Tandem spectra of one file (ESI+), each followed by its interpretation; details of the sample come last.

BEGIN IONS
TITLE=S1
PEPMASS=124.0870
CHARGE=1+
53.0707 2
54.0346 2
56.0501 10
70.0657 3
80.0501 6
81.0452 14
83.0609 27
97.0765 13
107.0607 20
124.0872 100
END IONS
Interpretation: The ion is C6H10N3+. Retention time: 17.0 min.
Peak formulas, by exact mass: 54.0346 C3H4N+ (loss of C3H6N2) | 56.0501 C3H6N+ (loss of C3H4N2) | 70.0657 C4H8N+ (loss of C2H2N2) | 80.0501 C5H6N+ (loss of CH4N2) | 81.0452 C4H5N2+ (loss of C2H5N) | 83.0609 C4H7N2+ (loss of C2H3N) | 97.0765 C5H9N2+ (loss of HCN) | 107.0607 C6H7N2+ (loss of NH3) | 124.0872 C6H10N3+ precursor

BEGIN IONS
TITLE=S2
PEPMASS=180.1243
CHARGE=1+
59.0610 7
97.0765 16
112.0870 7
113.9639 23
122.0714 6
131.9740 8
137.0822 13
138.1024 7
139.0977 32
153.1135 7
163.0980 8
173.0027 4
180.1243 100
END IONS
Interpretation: The ion is C8H14N5+. Retention time: 17.0 min.
Peak formulas, by exact mass: 59.0610 C2H7N2+ | 97.0765 C5H9N2+ (loss of C3H5N3) | 112.0870 C5H10N3+ (loss of C3H4N2) | 122.0714 C6H8N3+ (loss of C2H6N2) | 137.0822 C6H9N4+ (loss of C2H5N) | 138.1024 C7H12N3+ (loss of CH2N2) | 139.0977 C6H11N4+ (loss of C2H3N) | 153.1135 C7H13N4+ (loss of HCN) | 163.0980 C8H11N4+ (loss of NH3) | 180.1243 C8H14N5+ precursor

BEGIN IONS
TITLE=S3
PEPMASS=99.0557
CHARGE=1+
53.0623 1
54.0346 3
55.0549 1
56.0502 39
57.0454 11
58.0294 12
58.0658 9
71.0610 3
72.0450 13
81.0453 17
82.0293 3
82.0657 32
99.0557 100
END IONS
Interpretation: The ion is C4H7N2O+. Retention time: 17.0 min.
Peak formulas, by exact mass: 54.0346 C3H4N+ (loss of CH3NO) | 56.0502 C3H6N+ (loss of HNCO) | 57.0454 C2H5N2+ (loss of C2H2O) | 58.0294 C2H4NO+ (loss of C2H3N) | 71.0610 C3H7N2+ (loss of CO) | 72.0450 C3H6NO+ (loss of HCN) | 81.0453 C4H5N2+ (loss of H2O) | 82.0293 C4H4NO+ (loss of NH3) | 99.0557 C4H7N2O+ precursor

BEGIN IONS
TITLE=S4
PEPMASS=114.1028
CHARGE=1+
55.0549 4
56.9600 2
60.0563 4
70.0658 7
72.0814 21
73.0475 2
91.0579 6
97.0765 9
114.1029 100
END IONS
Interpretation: The ion is C5H12N3+. Retention time: 17.0 min.
Peak formulas, by exact mass: 55.0549 C4H7+ (loss of CH5N3) | 70.0658 C4H8N+ (loss of CH4N2) | 72.0814 C4H10N+ (loss of CH2N2) | 97.0765 C5H9N2+ (loss of NH3) | 114.1029 C5H12N3+ precursor

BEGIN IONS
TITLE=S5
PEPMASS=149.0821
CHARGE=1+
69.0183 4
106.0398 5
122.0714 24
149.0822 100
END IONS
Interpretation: Likely formula C7H8N4 ([M+H]+, ion C7H9N4+). Retention time: 17.0 min.
Peak formulas, by exact mass: 106.0398 C5H4N3+ (loss of C2H5N) | 122.0714 C6H8N3+ (loss of HCN) | 149.0822 C7H9N4+ precursor
Structure candidates for C7H8N4 [M+H]+, most likely first: 8-ethylpyrazolo[1,5-a][1,3,5]triazine, CCc1cnn2cncnc12 0.13 | 2,6-dimethyl-5H-purine, CC1=NC2=NC=NC2C(C)=N1 0.06 | 6-methyl-7aH-pyrrolo[2,3-d]pyrimidin-4-amine, CC1=NC2N=CN=C(N)C2=C1 0.04 | something else 0.77

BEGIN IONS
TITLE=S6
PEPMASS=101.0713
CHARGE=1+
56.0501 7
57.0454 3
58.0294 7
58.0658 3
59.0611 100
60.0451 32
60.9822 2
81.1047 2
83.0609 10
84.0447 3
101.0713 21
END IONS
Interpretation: The ion is C4H9N2O+. Retention time: 17.0 min.
Peak formulas, by exact mass: 56.0501 C3H6N+ (loss of CH3NO) | 58.0294 C2H4NO+ (loss of C2H5N) | 59.0611 C2H7N2+ (loss of C2H2O) | 60.0451 C2H6NO+ (loss of C2H3N) | 83.0609 C4H7N2+ (loss of H2O) | 101.0713 C4H9N2O+ precursor

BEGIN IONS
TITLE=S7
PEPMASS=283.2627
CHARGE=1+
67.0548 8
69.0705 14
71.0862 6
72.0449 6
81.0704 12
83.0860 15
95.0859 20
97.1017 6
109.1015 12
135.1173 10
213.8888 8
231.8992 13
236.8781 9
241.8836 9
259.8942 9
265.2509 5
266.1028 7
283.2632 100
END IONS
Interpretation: The ion is C18H35O2+. Retention time: 17.0 min.
Peak formulas, by exact mass: 67.0548 C5H7+ | 69.0705 C5H9+ | 71.0862 C5H11+ | 81.0704 C6H9+ | 83.0860 C6H11+ | 95.0859 C7H11+ | 97.1017 C7H13+ | 109.1015 C8H13+ | 135.1173 C10H15+ | 283.2632 C18H35O2+ precursor

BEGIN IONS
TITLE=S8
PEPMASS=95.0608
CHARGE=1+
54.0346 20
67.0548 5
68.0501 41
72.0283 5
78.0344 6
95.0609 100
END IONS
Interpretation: The ion is C5H7N2+. Retention time: 17.0 min.
Peak formulas, by exact mass: 54.0346 C3H4N+ (loss of C2H3N) | 68.0501 C4H6N+ (loss of HCN) | 78.0344 C5H4N+ (loss of NH3) | 95.0609 C5H7N2+ precursor

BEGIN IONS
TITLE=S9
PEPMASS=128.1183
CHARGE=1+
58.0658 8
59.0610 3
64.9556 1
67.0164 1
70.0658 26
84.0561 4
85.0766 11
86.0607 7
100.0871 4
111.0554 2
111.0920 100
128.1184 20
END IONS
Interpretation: The ion is C6H14N3+. Retention time: 17.0 min.
Peak formulas, by exact mass: 58.0658 C3H8N+ (loss of C3H6N2) | 70.0658 C4H8N+ (loss of C2H6N2) | 85.0766 C4H9N2+ (loss of C2H5N) | 100.0871 C4H10N3+ (loss of C2H4) | 111.0920 C6H11N2+ (loss of NH3) | 128.1184 C6H14N3+ precursor
Structure candidates for C6H13N3 [M+H]+, most likely first: (2-methyl-1,4,5,6-tetrahydropyrimidin-6-yl)methanamine, CC1=NCCC(CN)N1 0.12 | 3-(3-aminopropylamino)propanenitrile, N#CCCNCCCN 0.06 | something else 0.82

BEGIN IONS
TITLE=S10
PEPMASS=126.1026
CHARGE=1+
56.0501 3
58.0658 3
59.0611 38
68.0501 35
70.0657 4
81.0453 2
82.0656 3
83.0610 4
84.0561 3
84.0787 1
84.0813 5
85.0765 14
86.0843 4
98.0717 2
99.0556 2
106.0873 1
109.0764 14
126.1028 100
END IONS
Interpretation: The ion is C6H12N3+. Retention time: 17.1 min.
Peak formulas, by exact mass: 56.0501 C3H6N+ (loss of C3H6N2) | 58.0658 C3H8N+ (loss of C3H4N2) | 59.0611 C2H7N2+ (loss of C4H5N) | 68.0501 C4H6N+ (loss of C2H6N2) | 70.0657 C4H8N+ (loss of C2H4N2) | 81.0453 C4H5N2+ (loss of C2H7N) | 82.0656 C5H8N+ (loss of CH4N2) | 83.0610 C4H7N2+ (loss of C2H5N) | 84.0561 C3H6N3+ (loss of C3H6) | 84.0813 C5H10N+ (loss of CH2N2) | 85.0765 C4H9N2+ (loss of C2H3N) | 98.0717 C4H8N3+ (loss of C2H4) | 109.0764 C6H9N2+ (loss of NH3) | 126.1028 C6H12N3+ precursor

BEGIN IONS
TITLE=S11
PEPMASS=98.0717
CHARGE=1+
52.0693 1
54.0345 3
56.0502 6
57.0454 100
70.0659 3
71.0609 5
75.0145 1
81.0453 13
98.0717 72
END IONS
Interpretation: The ion is C4H8N3+. Retention time: 17.1 min.
Peak formulas, by exact mass: 56.0502 C3H6N+ (loss of CH2N2) | 57.0454 C2H5N2+ (loss of C2H3N) | 71.0609 C3H7N2+ (loss of HCN) | 81.0453 C4H5N2+ (loss of NH3) | 98.0717 C4H8N3+ precursor

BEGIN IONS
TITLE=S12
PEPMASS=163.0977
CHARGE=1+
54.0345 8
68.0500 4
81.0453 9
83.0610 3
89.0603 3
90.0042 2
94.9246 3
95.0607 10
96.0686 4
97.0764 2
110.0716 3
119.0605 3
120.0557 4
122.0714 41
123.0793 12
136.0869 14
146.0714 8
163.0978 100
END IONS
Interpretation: The ion is C8H11N4+. Retention time: 17.1 min.
Peak formulas, by exact mass: 54.0345 C3H4N+ | 68.0500 C4H6N+ (loss of C4H5N3) | 81.0453 C4H5N2+ (loss of C4H6N2) | 83.0610 C4H7N2+ (loss of C4H4N2) | 95.0607 C5H7N2+ (loss of C3H4N2) | 97.0764 C5H9N2+ (loss of C3H2N2) | 110.0716 C5H8N3+ (loss of C3H3N) | 119.0605 C7H7N2+ (loss of CH4N2) | 120.0557 C6H6N3+ (loss of C2H5N) | 122.0714 C6H8N3+ (loss of C2H3N) | 123.0793 C6H9N3+• | 136.0869 C7H10N3+ (loss of HCN) | 146.0714 C8H8N3+ (loss of NH3) | 163.0978 C8H11N4+ precursor

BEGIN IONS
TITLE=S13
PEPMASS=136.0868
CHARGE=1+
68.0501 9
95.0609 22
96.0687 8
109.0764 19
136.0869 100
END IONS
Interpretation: The ion is C7H10N3+. Retention time: 17.1 min.
Peak formulas, by exact mass: 68.0501 C4H6N+ (loss of C3H4N2) | 95.0609 C5H7N2+ (loss of C2H3N) | 109.0764 C6H9N2+ (loss of HCN) | 136.0869 C7H10N3+ precursor

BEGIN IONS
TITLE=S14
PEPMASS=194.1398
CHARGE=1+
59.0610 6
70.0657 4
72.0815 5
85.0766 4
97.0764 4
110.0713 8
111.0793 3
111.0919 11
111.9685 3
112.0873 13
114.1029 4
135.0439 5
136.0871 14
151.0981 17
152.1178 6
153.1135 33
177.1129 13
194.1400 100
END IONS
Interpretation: The ion is C9H16N5+. Retention time: 17.1 min.
Peak formulas, by exact mass: 59.0610 C2H7N2+ | 70.0657 C4H8N+ | 72.0815 C4H10N+ | 85.0766 C4H9N2+ | 97.0764 C5H9N2+ (loss of C4H7N3) | 110.0713 C5H8N3+ (loss of C4H8N2) | 111.0919 C6H11N2+ (loss of C3H5N3) | 112.0873 C5H10N3+ (loss of C4H6N2) | 114.1029 C5H12N3+ (loss of C4H4N2) | 136.0871 C7H10N3+ (loss of C2H6N2) | 151.0981 C7H11N4+ (loss of C2H5N) | 152.1178 C8H14N3+ (loss of CH2N2) | 153.1135 C7H13N4+ (loss of C2H3N) | 194.1400 C9H16N5+ precursor

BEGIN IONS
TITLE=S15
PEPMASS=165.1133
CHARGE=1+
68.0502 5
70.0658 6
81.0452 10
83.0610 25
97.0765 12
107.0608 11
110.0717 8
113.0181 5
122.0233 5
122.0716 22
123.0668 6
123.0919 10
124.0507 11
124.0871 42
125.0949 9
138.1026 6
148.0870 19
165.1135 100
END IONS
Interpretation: The ion is C8H13N4+. Retention time: 17.1 min.
Peak formulas, by exact mass: 68.0502 C4H6N+ (loss of C4H7N3) | 70.0658 C4H8N+ (loss of C4H5N3) | 81.0452 C4H5N2+ (loss of C4H8N2) | 83.0610 C4H7N2+ (loss of C4H6N2) | 97.0765 C5H9N2+ (loss of C3H4N2) | 107.0608 C6H7N2+ (loss of C2H6N2) | 110.0717 C5H8N3+ (loss of C3H5N) | 122.0716 C6H8N3+ (loss of C2H5N) | 123.0668 C5H7N4+ (loss of C3H6) | 123.0919 C7H11N2+ (loss of CH2N2) | 124.0871 C6H10N3+ (loss of C2H3N) | 138.1026 C7H12N3+ (loss of HCN) | 148.0870 C8H10N3+ (loss of NH3) | 165.1135 C8H13N4+ precursor

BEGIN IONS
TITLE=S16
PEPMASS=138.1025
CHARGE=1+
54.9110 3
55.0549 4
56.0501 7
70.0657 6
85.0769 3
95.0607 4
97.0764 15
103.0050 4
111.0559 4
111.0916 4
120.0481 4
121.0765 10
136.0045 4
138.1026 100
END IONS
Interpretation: The ion is C7H12N3+. Retention time: 17.1 min.
Peak formulas, by exact mass: 55.0549 C4H7+ (loss of C3H5N3) | 56.0501 C3H6N+ (loss of C4H6N2) | 70.0657 C4H8N+ (loss of C3H4N2) | 85.0769 C4H9N2+ (loss of C3H3N) | 95.0607 C5H7N2+ (loss of C2H5N) | 97.0764 C5H9N2+ (loss of C2H3N) | 111.0916 C6H11N2+ (loss of HCN) | 121.0765 C7H9N2+ (loss of NH3) | 138.1026 C7H12N3+ precursor

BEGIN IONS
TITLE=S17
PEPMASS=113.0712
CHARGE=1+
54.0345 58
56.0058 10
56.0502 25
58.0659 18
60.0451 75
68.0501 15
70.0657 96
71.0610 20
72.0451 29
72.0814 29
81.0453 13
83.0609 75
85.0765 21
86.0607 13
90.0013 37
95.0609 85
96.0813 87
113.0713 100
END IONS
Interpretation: The ion is C5H9N2O+. Retention time: 17.1 min.
Peak formulas, by exact mass: 54.0345 C3H4N+ (loss of C2H5NO) | 56.0502 C3H6N+ (loss of C2H3NO) | 58.0659 C3H8N+ (loss of C2HNO) | 60.0451 C2H6NO+ (loss of C3H3N) | 68.0501 C4H6N+ (loss of CH3NO) | 70.0657 C4H8N+ (loss of HNCO) | 71.0610 C3H7N2+ (loss of C2H2O) | 72.0451 C3H6NO+ (loss of C2H3N) | 81.0453 C4H5N2+ (loss of CH4O) | 83.0609 C4H7N2+ (loss of CH2O) | 85.0765 C4H9N2+ (loss of CO) | 86.0607 C4H8NO+ (loss of HCN) | 95.0609 C5H7N2+ (loss of H2O) | 113.0713 C5H9N2O+ precursor

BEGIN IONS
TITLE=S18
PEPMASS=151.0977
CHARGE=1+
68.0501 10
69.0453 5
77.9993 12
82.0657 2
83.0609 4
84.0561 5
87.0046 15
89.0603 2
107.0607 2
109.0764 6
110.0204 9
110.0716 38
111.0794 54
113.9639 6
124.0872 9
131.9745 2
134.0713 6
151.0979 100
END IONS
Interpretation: The ion is C7H11N4+. Retention time: 17.1 min.
Peak formulas, by exact mass: 68.0501 C4H6N+ (loss of C3H5N3) | 69.0453 C3H5N2+ (loss of C4H6N2) | 83.0609 C4H7N2+ (loss of C3H4N2) | 84.0561 C3H6N3+ (loss of C4H5N) | 109.0764 C6H9N2+ (loss of CH2N2) | 110.0716 C5H8N3+ (loss of C2H3N) | 124.0872 C6H10N3+ (loss of HCN) | 134.0713 C7H8N3+ (loss of NH3) | 151.0979 C7H11N4+ precursor

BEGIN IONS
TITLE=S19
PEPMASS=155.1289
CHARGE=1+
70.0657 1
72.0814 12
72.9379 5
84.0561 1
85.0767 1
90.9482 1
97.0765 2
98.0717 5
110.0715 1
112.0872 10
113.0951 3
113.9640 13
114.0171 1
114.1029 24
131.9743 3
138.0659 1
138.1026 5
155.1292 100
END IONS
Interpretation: The ion is C7H15N4+. Retention time: 17.1 min.
Peak formulas, by exact mass: 70.0657 C4H8N+ (loss of C3H7N3) | 72.0814 C4H10N+ (loss of C3H5N3) | 84.0561 C3H6N3+ (loss of C4H9N) | 85.0767 C4H9N2+ (loss of C3H6N2) | 97.0765 C5H9N2+ (loss of C2H6N2) | 98.0717 C4H8N3+ (loss of C3H7N) | 110.0715 C5H8N3+ (loss of C2H7N) | 112.0872 C5H10N3+ (loss of C2H5N) | 114.1029 C5H12N3+ (loss of C2H3N) | 138.1026 C7H12N3+ (loss of NH3) | 155.1292 C7H15N4+ precursor

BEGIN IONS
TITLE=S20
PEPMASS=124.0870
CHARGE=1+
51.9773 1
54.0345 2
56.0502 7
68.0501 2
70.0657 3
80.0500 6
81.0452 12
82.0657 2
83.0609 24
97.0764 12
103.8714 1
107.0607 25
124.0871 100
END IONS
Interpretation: The ion is C6H10N3+. Retention time: 17.1 min.
Peak formulas, by exact mass: 54.0345 C3H4N+ (loss of C3H6N2) | 56.0502 C3H6N+ (loss of C3H4N2) | 68.0501 C4H6N+ (loss of C2H4N2) | 70.0657 C4H8N+ (loss of C2H2N2) | 80.0500 C5H6N+ (loss of CH4N2) | 81.0452 C4H5N2+ (loss of C2H5N) | 82.0657 C5H8N+ (loss of CH2N2) | 83.0609 C4H7N2+ (loss of C2H3N) | 97.0764 C5H9N2+ (loss of HCN) | 107.0607 C6H7N2+ (loss of NH3) | 124.0871 C6H10N3+ precursor

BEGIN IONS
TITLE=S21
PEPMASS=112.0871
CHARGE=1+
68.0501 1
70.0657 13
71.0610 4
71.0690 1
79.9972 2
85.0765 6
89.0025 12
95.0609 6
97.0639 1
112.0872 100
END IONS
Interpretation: Likely formula C5H9N3 ([M+H]+, ion C5H10N3+). Retention time: 17.2 min.
Peak formulas, by exact mass: 68.0501 C4H6N+ (loss of CH4N2) | 70.0657 C4H8N+ (loss of CH2N2) | 71.0610 C3H7N2+ (loss of C2H3N) | 85.0765 C4H9N2+ (loss of HCN) | 95.0609 C5H7N2+ (loss of NH3) | 112.0872 C5H10N3+ precursor
Structure candidates for C5H9N3 [M+H]+, most likely first: 4,5-dimethyl-1H-imidazol-2-amine, Cc1nc(N)[nH]c1C 0.15 | 3,5-dimethyl-4H-imidazol-2-imine, CC1=NC(=N)N(C)C1 0.05 | 4-methyl-1,4-dihydropyrimidin-2-amine, CC1C=CNC(N)=N1 0.04 | something else 0.76

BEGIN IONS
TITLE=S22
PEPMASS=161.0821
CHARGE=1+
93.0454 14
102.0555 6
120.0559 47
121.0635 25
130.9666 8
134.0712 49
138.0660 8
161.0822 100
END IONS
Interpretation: The ion is C8H9N4+. Retention time: 17.2 min.
Peak formulas, by exact mass: 93.0454 C5H5N2+ (loss of C3H4N2) | 120.0559 C6H6N3+ (loss of C2H3N) | 121.0635 C6H7N3+• | 134.0712 C7H8N3+ (loss of HCN) | 161.0822 C8H9N4+ precursor

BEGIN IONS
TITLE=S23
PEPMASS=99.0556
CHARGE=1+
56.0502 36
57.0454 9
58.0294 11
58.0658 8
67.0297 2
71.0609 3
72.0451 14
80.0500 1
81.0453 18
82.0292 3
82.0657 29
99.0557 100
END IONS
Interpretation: Likely formula C4H6N2O ([M+H]+, ion C4H7N2O+). Retention time: 17.2 min.
Peak formulas, by exact mass: 56.0502 C3H6N+ (loss of HNCO) | 57.0454 C2H5N2+ (loss of C2H2O) | 58.0294 C2H4NO+ (loss of C2H3N) | 67.0297 C3H3N2+ (loss of CH4O) | 71.0609 C3H7N2+ (loss of CO) | 72.0451 C3H6NO+ (loss of HCN) | 81.0453 C4H5N2+ (loss of H2O) | 82.0292 C4H4NO+ (loss of NH3) | 99.0557 C4H7N2O+ precursor

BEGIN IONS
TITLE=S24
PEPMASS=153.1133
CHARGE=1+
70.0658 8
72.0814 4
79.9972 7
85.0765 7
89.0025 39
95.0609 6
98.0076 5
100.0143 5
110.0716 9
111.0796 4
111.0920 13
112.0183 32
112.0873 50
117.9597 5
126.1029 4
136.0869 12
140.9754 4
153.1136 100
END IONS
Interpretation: The ion is C7H13N4+. Retention time: 17.2 min.
Peak formulas, by exact mass: 70.0658 C4H8N+ (loss of C3H5N3) | 72.0814 C4H10N+ (loss of C3H3N3) | 85.0765 C4H9N2+ (loss of C3H4N2) | 95.0609 C5H7N2+ (loss of C2H6N2) | 110.0716 C5H8N3+ (loss of C2H5N) | 111.0920 C6H11N2+ (loss of CH2N2) | 112.0873 C5H10N3+ (loss of C2H3N) | 126.1029 C6H12N3+ (loss of HCN) | 136.0869 C7H10N3+ (loss of NH3) | 153.1136 C7H13N4+ precursor

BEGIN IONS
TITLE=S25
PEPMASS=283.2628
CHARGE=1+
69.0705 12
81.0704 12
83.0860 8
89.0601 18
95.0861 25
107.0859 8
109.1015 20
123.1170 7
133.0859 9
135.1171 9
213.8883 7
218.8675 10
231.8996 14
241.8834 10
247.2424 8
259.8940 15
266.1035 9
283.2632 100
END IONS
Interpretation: The ion is C18H35O2+. Retention time: 17.2 min.
Peak formulas, by exact mass: 69.0705 C5H9+ | 81.0704 C6H9+ | 83.0860 C6H11+ | 95.0861 C7H11+ | 107.0859 C8H11+ | 109.1015 C8H13+ | 123.1170 C9H15+ | 135.1171 C10H15+ | 247.2424 C18H31+ (loss of 2 H2O) | 283.2632 C18H35O2+ precursor

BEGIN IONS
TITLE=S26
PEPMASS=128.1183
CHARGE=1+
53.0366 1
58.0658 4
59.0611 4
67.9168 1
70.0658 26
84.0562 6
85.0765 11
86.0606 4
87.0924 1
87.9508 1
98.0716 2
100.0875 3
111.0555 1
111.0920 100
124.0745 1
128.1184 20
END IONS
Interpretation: The ion is C6H14N3+. Retention time: 17.2 min.
Peak formulas, by exact mass: 70.0658 C4H8N+ (loss of C2H6N2) | 84.0562 C3H6N3+ (loss of C3H8) | 85.0765 C4H9N2+ (loss of C2H5N) | 111.0920 C6H11N2+ (loss of NH3) | 128.1184 C6H14N3+ precursor

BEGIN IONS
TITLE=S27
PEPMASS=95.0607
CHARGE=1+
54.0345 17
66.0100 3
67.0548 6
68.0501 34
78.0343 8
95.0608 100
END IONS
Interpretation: The ion is C5H7N2+. Retention time: 17.2 min.
Peak formulas, by exact mass: 54.0345 C3H4N+ (loss of C2H3N) | 68.0501 C4H6N+ (loss of HCN) | 78.0343 C5H4N+ (loss of NH3) | 95.0608 C5H7N2+ precursor

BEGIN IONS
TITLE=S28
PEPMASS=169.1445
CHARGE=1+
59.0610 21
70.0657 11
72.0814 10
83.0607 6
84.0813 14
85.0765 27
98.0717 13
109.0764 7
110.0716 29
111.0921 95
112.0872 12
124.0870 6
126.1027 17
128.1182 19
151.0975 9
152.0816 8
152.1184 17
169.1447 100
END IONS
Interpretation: The ion is C8H17N4+. Retention time: 17.2 min.
Peak formulas, by exact mass: 59.0610 C2H7N2+ | 70.0657 C4H8N+ (loss of C4H9N3) | 72.0814 C4H10N+ (loss of C4H7N3) | 83.0607 C4H7N2+ (loss of C4H10N2) | 84.0813 C5H10N+ (loss of C3H7N3) | 85.0765 C4H9N2+ (loss of C4H8N2) | 98.0717 C4H8N3+ (loss of C4H9N) | 109.0764 C6H9N2+ (loss of C2H8N2) | 110.0716 C5H8N3+ (loss of C3H9N) | 111.0921 C6H11N2+ (loss of C2H6N2) | 112.0872 C5H10N3+ (loss of C3H7N) | 124.0870 C6H10N3+ (loss of C2H7N) | 126.1027 C6H12N3+ (loss of C2H5N) | 128.1182 C6H14N3+ (loss of C2H3N) | 152.1184 C8H14N3+ (loss of NH3) | 169.1447 C8H17N4+ precursor

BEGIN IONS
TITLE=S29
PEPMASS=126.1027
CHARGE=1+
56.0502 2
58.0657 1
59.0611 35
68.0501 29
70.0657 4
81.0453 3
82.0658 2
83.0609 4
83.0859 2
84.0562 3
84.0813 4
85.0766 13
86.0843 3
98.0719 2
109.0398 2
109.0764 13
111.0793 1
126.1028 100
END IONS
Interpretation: The ion is C6H12N3+. Retention time: 17.2 min.
Peak formulas, by exact mass: 56.0502 C3H6N+ (loss of C3H6N2) | 59.0611 C2H7N2+ (loss of C4H5N) | 68.0501 C4H6N+ (loss of C2H6N2) | 70.0657 C4H8N+ (loss of C2H4N2) | 81.0453 C4H5N2+ (loss of C2H7N) | 82.0658 C5H8N+ (loss of CH4N2) | 83.0609 C4H7N2+ (loss of C2H5N) | 84.0562 C3H6N3+ (loss of C3H6) | 84.0813 C5H10N+ (loss of CH2N2) | 85.0766 C4H9N2+ (loss of C2H3N) | 98.0719 C4H8N3+ (loss of C2H4) | 109.0764 C6H9N2+ (loss of NH3) | 126.1028 C6H12N3+ precursor

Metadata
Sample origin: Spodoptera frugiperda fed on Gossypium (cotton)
Instrument: Q Exactive
Preparation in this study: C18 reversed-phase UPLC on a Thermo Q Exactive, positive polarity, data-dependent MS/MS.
Sample metadata: method: C18 reversed phase UPLC, positive mode, Q Exactive; material: larval faeces
Study: Massive Cotton pos gutcontent faeces
